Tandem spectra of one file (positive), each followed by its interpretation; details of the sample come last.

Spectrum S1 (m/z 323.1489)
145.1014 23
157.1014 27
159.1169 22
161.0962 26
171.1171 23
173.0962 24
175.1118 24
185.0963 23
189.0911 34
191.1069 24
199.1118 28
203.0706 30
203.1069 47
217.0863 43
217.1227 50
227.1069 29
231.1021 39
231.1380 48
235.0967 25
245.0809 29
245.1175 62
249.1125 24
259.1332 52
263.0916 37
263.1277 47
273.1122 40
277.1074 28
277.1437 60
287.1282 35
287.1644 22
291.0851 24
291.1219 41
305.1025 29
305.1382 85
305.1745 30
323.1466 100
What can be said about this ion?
No confident match or formula. It comes off at 850 s.

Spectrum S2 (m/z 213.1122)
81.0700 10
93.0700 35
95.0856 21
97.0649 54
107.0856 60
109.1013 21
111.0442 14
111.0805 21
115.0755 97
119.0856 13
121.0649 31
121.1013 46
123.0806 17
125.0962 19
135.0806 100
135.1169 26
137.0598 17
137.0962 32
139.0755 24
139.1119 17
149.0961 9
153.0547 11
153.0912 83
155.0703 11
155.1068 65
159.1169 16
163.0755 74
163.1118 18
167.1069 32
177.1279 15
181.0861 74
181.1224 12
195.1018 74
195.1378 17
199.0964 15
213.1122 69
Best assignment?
Ion formula C11H17O4+; adduct and structure open. It comes off at 855 s.

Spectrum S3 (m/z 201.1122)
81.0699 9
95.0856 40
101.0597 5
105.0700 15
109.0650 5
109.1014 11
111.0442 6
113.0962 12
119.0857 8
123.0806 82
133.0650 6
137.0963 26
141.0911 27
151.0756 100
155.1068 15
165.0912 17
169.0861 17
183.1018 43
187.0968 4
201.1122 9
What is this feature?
Ion formula C10H17O4+; adduct and structure open. It comes off at 843 s.

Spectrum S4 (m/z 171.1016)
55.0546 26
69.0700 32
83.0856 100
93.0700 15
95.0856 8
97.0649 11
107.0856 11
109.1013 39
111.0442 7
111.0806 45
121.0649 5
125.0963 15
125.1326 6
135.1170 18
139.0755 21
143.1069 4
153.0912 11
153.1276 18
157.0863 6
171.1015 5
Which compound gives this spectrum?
Ion formula C9H15O3+; adduct and structure open. It comes off at 848 s.

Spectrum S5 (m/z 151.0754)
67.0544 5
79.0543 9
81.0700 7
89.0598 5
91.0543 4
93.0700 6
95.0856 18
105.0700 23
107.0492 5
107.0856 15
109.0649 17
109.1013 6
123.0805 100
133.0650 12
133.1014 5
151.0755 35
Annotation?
Peaks explained: 123.0805 C8H11O+, 105.0700 C8H9+, 95.0856 C7H11+. Ion formula C9H11O2+; adduct and structure open. It comes off at 853 s.

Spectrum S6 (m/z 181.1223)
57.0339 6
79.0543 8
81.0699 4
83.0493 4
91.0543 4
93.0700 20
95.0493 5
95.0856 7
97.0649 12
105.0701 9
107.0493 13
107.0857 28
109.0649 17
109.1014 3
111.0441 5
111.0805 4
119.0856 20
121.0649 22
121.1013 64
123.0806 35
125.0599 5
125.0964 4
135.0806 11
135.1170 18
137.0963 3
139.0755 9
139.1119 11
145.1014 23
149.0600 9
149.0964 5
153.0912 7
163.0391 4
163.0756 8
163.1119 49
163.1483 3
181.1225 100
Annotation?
Ion formula C11H17O2+; adduct and structure open. It comes off at 847 s.

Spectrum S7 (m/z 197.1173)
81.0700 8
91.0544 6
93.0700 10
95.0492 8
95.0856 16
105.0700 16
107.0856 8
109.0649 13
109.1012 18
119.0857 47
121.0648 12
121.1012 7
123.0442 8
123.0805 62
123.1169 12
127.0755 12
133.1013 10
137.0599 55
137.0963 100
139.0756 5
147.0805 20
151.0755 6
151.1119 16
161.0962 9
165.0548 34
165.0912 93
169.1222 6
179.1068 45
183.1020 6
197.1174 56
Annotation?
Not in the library, but it fragments like Methyl jasmonate (CCC=CCC1C(=O)CCC1CC(=O)OC) offset by -28.0313 = -C2H4. So [M+H]+ of C11H16O3. The formula is firmer than the structure. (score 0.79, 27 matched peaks). It comes off at 852 s.

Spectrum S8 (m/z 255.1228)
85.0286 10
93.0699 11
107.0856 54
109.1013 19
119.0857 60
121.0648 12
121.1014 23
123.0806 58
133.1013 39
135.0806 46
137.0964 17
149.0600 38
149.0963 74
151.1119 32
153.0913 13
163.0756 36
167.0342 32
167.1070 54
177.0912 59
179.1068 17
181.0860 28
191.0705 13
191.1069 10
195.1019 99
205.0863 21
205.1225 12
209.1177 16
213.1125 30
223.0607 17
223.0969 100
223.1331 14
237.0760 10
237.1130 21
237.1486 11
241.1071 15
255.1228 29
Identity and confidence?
Fragment formulas: 223.0969 C12H15O4+, 195.1019 C11H15O3+, 149.0963 C10H13O+, 119.0857 C9H11+. Ion formula C13H19O5+; adduct and structure open. It comes off at 845 s.

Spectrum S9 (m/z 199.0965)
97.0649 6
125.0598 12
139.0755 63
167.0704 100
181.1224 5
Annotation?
Assigned ions: 167.0704 C9H11O3+, 139.0755 C8H11O2+, 125.0598 C7H9O2+. Ion formula C10H15O4+; adduct and structure open. It comes off at 854 s.

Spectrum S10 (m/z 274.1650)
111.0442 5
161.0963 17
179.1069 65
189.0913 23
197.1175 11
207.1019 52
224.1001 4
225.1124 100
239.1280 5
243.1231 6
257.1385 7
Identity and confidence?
Ion formula C13H24NO5+; adduct and structure open. It comes off at 847 s.

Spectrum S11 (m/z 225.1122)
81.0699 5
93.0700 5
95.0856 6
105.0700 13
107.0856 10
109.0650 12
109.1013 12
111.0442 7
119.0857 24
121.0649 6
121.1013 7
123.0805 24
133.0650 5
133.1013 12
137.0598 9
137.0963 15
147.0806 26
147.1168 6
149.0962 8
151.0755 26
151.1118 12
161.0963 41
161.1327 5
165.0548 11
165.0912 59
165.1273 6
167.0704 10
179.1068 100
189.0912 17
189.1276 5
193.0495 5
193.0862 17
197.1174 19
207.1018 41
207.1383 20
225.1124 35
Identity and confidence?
Ion formula C12H17O4+; adduct and structure open. It comes off at 844 s.

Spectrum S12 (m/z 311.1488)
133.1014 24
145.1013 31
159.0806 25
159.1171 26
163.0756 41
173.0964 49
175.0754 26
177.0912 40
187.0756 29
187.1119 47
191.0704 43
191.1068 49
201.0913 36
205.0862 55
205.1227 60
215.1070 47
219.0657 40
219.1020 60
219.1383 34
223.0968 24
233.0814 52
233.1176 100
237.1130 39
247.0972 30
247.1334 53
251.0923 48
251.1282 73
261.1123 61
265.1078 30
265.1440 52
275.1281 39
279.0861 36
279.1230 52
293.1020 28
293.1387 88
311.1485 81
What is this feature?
Likely formula C16H22O6 ([M+H]+, ion C16H23O6+). It comes off at 850 s.

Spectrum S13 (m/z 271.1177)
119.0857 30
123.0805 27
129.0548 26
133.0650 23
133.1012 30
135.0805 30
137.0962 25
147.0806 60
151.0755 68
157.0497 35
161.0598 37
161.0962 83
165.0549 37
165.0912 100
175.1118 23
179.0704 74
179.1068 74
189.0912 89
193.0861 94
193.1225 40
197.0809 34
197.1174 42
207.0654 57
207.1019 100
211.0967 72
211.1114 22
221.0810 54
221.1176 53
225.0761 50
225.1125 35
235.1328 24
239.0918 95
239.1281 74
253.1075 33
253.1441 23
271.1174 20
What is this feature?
Peaks explained: 239.0918 C12H15O5+, 207.1019 C12H15O3+, 193.0861 C11H13O3+, 165.0912 C10H13O2+. Ion formula C13H19O6+; adduct and structure open. It comes off at 849 s.

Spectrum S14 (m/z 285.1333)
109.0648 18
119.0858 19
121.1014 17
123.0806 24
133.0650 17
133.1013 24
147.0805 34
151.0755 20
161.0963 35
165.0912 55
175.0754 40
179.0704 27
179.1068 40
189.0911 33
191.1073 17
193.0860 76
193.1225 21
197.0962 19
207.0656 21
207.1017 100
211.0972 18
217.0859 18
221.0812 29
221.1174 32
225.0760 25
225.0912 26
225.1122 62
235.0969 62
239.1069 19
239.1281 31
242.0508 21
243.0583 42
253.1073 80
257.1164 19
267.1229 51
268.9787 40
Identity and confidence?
Likely formula C14H20O6 ([M+H]+, ion C14H21O6+). It comes off at 852 s.

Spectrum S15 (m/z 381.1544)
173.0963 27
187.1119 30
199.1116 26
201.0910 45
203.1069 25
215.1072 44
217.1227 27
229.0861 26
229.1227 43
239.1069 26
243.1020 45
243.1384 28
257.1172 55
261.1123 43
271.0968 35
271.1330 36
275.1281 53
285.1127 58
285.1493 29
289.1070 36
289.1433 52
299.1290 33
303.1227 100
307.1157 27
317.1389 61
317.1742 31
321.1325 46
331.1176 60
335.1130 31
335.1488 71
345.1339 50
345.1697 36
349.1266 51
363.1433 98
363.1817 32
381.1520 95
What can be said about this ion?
Not annotated. It comes off at 845 s.

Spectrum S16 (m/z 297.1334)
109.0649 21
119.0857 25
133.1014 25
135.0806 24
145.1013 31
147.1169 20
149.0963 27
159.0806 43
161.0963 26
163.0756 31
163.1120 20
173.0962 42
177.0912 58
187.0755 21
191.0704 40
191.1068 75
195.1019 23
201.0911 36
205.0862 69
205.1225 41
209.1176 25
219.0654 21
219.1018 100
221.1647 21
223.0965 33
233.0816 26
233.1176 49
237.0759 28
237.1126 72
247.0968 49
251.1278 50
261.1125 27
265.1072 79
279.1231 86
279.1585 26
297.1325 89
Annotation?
Likely formula C15H20O6 ([M+H]+, ion C15H21O6+). It comes off at 847 s.

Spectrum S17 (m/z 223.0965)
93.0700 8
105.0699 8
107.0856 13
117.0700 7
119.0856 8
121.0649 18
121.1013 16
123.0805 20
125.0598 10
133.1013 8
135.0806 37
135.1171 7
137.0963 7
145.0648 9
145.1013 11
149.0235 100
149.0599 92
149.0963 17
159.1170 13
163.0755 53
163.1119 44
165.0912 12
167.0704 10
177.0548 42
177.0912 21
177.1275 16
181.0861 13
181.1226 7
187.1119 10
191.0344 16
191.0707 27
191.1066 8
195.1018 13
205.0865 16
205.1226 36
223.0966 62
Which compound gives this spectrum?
Ion formula C12H15O4+; adduct and structure open. It comes off at 844 s.

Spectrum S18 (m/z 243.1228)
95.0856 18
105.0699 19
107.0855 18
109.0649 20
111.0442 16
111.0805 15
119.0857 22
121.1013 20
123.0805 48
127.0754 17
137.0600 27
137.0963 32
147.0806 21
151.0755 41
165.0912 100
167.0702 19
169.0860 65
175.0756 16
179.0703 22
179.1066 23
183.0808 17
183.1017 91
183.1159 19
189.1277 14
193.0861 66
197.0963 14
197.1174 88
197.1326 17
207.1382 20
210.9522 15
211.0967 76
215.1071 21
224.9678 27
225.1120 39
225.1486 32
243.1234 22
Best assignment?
Assigned ions: 197.1174 C11H17O3+, 183.1017 C10H15O3+, 165.0912 C10H13O2+. Likely formula C12H18O5 ([M+H]+, ion C12H19O5+). It comes off at 853 s.

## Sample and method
Listed for the study as a whole: Synechococcus, environmental samples
MS platform: Q Exactive HF
Preparation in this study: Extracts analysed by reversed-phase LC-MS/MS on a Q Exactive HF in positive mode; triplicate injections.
This injection: method: positive mode LC-MS/MS, Q Exactive HF
Data set: DOM Interlab-LCMS 2021 - Lab24
MassIVE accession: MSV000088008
